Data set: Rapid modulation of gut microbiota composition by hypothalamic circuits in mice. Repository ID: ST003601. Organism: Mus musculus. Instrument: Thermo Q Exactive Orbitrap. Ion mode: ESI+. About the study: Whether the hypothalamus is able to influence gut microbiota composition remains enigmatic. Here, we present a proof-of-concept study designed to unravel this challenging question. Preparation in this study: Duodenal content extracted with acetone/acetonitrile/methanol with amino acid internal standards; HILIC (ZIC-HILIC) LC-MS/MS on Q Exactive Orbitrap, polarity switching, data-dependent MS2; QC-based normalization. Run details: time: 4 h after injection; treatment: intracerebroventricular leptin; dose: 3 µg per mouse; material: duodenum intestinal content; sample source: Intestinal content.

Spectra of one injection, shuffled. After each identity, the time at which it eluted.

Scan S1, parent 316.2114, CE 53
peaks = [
    (316.2134,100,"precursor"),
    (81.0700,63,"C6H9+"),
    (109.1012,61,"C8H13+"),
    (85.0286,28,"C4H5O2+"),
    (67.0544,25,"C5H7+"),
    (92.0021,19),
    (99.0805,17,"C6H11O+"),
    (60.0812,11,"C3H10N+"),
    (79.0545,10,"C6H7+"),
    (91.0542,9,"C7H7+"),
    (72.0809,7,"C4H10N+"),
    (299.1688,6),
    (95.0490,6,"C6H7O+"),
    (57.0339,6,"C3H5O+"),
    (55.0546,5,"C4H7+"),
    (85.0647,5,"C5H9O+"),
    (77.0682,5)
]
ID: Lipid: CAR 9:1;O (C16H29NO5, [M+H]+). Observed at 6.9 min.

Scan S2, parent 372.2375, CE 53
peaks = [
    (372.2383,100,"precursor"),
    (85.0284,98,"C4H5O2+"),
    (92.0045,23),
    (67.0545,23,"C5H7+"),
    (81.0699,21,"C6H9+"),
    (147.1171,18,"C11H15+"),
    (91.0543,17,"C7H7+"),
    (105.0699,16,"C8H9+"),
    (60.0810,14,"C3H10N+"),
    (79.0544,13,"C6H7+"),
    (109.1008,12,"C8H13+"),
    (95.0855,12,"C7H11+"),
    (123.1168,11,"C9H15+"),
    (119.0856,10,"C9H11+"),
    (83.0490,10,"C5H7O+"),
    (220.1189,10,"C9H18NO5+"),
    (57.0339,9,"C3H5O+"),
    (67.9498,7)
]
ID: Lipid: CAR 12:2;O2 (C19H33NO6, [M+H]+). Observed at 7.0 min.

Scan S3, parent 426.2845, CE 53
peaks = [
    (426.2850,100,"precursor"),
    (85.0285,84,"C4H5O2+"),
    (91.0544,14,"C7H7+"),
    (60.0811,14,"C3H10N+"),
    (67.0545,14,"C5H7+"),
    (79.0542,10,"C6H7+"),
    (81.0700,9,"C6H9+"),
    (95.0855,7,"C7H11+"),
    (57.0338,6,"C3H5O+"),
    (93.0698,6,"C7H9+"),
    (95.0492,5,"C6H7O+"),
    (105.0700,5,"C8H9+"),
    (84.0808,5,"C5H10N+"),
    (55.0545,4,"C4H7+"),
    (144.1021,4,"C7H14NO2+"),
    (92.0007,4),
    (119.0858,3,"C9H11+"),
    (65.0385,3)
]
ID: acylcarnitine; CAR 16:3;O2; C23H39NO6; [M+H]+. Observed at 6.5 min.

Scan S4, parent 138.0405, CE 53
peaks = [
    (61.0110,100,"C2H5S+ loss of C2H7NS"),
    (92.9828,33,"C2H5S2+ loss of C2H7N"),
    (91.9998,10),
    (90.0370,9,"C3H8NS+ loss of CH4S"),
    (92.0058,9),
    (96.9169,4),
    (54.0239,3)
]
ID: Ion formula C4H12NS2+; adduct and structure open. Observed at 7.1 min.

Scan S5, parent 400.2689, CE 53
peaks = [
    (400.2696,100,"precursor"),
    (85.0285,77,"C4H5O2+"),
    (92.0035,23),
    (60.0810,14,"C3H10N+"),
    (67.0544,12,"C5H7+"),
    (91.0543,10,"C7H7+"),
    (79.0544,8,"C6H7+"),
    (119.0856,7,"C9H11+"),
    (105.0697,7,"C8H9+"),
    (55.0545,7,"C4H7+"),
    (95.0858,6,"C7H11+"),
    (57.0338,6,"C3H5O+"),
    (81.0699,5,"C6H9+"),
    (95.0491,5,"C6H7O+"),
    (84.0808,4,"C5H10N+"),
    (93.0701,4,"C7H9+"),
    (111.0807,3,"C7H11O+"),
    (97.0649,3,"C6H9O+")
]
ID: Level 3: CAR 14:2;O2 | C21H37NO6 | [M+H]+. Observed at 6.6 min.

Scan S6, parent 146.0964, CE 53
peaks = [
    (105.0700,100,"C8H9+ loss of C2H3N"),
    (95.0492,18),
    (79.0543,17,"C6H7+ loss of C4H5N"),
    (103.0543,13,"C8H7+ loss of C2H5N"),
    (105.0450,5),
    (77.0386,3)
]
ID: Ion formula C10H12N+; adduct and structure open. Observed at 6.4 min.

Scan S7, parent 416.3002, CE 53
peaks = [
    (416.3009,100,"precursor"),
    (85.0285,51,"C4H5O2+"),
    (81.0700,10,"C6H9+"),
    (60.0811,10,"C3H10N+"),
    (67.0543,7,"C5H7+"),
    (109.1012,7,"C8H13+"),
    (95.0854,6,"C7H11+"),
    (107.0855,6,"C8H11+"),
    (105.0701,6,"C8H9+"),
    (91.0543,6,"C7H7+"),
    (79.0541,6,"C6H7+"),
    (121.1011,5,"C9H13+"),
    (92.0008,5),
    (93.0699,5,"C7H9+"),
    (84.0809,5,"C5H10N+"),
    (123.1169,4,"C9H15+"),
    (69.0699,4,"C5H9+"),
    (55.0545,4,"C4H7+")
]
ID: acylcarnitine; CAR 15:1;O2; C22H41NO6; [M+H]+. Observed at 7.2 min.

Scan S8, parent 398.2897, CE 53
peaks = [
    (398.2910,100,"precursor"),
    (85.0285,60,"C4H5O2+"),
    (81.0700,13,"C6H9+"),
    (95.0855,13,"C7H11+"),
    (67.0545,12,"C5H7+"),
    (109.1014,12,"C8H13+"),
    (60.0810,10,"C3H10N+"),
    (69.0701,8,"C5H9+"),
    (55.0546,8,"C4H7+"),
    (121.1008,7,"C9H13+"),
    (91.0544,7,"C7H7+"),
    (79.0544,6,"C6H7+"),
    (107.0856,6,"C8H11+"),
    (93.0701,5,"C7H9+"),
    (92.0044,5),
    (57.0337,5,"C3H5O+"),
    (58.0655,4,"C3H8N+"),
    (105.0702,4,"C8H9+")
]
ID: CAR 15:2;O, C22H39NO5, [M+H]+; acylcarnitine by its class-specific fragments. The places of the oxygens and of any double bond are not determined. Observed at 6.5 min.
